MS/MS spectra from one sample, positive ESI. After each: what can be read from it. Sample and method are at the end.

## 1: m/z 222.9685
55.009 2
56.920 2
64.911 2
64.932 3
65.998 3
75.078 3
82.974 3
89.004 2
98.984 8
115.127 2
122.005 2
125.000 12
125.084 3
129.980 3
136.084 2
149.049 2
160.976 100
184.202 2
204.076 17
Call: The ion is C4H10Cl2O4P+. Possibly formed in the source. RT 38.1 min.

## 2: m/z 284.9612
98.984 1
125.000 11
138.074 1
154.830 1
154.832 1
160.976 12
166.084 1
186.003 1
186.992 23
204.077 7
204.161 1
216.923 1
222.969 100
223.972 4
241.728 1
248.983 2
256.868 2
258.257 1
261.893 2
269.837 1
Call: [M+H]+, C6H12Cl3O4P, O=P(OCCCl)(OCCCl)OCCCl, Tris(2-chloroethyl) phosphate [level 2]. RT 38.1 min.

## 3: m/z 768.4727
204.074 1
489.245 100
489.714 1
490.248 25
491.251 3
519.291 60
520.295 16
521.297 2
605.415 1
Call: No confident match or formula. RT 35.8 min.

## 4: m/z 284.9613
98.984 2
125.000 11
160.976 15
186.992 23
203.995 1
204.080 6
222.969 100
223.113 1
223.972 3
248.984 3 C6H12Cl2O4P+ (loss of HCl)
256.839 1
261.894 2
Call: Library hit: Tris(2-chloroethyl) phosphate; C6H12Cl3O4P; [M+H]+; O=P(OCCCl)(OCCCl)OCCCl. RT 38.1 min.

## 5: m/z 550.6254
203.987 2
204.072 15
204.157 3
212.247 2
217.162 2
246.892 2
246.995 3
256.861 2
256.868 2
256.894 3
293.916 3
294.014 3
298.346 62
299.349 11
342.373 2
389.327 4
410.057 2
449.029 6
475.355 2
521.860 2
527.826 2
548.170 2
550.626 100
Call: Unassigned. RT 35.6 min.

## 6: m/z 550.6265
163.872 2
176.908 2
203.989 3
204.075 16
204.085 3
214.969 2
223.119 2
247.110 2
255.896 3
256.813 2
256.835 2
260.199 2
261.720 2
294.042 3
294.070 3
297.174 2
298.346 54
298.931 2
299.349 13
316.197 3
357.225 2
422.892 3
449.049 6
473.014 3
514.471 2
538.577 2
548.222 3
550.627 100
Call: Not annotated. RT 35.4 min.

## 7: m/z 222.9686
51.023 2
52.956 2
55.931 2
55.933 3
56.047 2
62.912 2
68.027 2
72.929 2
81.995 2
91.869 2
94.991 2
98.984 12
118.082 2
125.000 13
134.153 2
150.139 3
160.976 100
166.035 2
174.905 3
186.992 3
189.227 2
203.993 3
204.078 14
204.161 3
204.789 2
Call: The ion is C4H10Cl2O4P+. Possibly formed in the source. RT 38.2 min.

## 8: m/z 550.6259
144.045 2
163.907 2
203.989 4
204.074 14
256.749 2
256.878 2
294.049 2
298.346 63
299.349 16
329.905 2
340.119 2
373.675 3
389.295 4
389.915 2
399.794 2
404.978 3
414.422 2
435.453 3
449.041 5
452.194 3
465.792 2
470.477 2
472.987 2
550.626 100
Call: Unknown. RT 35.6 min.

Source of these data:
Listed for the study as a whole: microalgae, Cladophora, Ascophyllum nodosum, Saccorhiza polyschides
MS platform: LTQ Orbitrap
Preparation in this study: Cultures with HP-20 resin, cells and resin extracted with ethyl acetate, dissolved in methanol at 1 mg/mL; ACE C18 column, water/acetonitrile with 0.1% formic acid gradient, LTQ Orbitrap, positive ESI, data-dependent MS/MS.
Material: microalgal culture extract
Strain: CCAP 66-4
Extract: ethyl acetate
Title: Exploring the Chemical Space of Seaweeds and Microalgae Using Comparative Metabolomics
Tags: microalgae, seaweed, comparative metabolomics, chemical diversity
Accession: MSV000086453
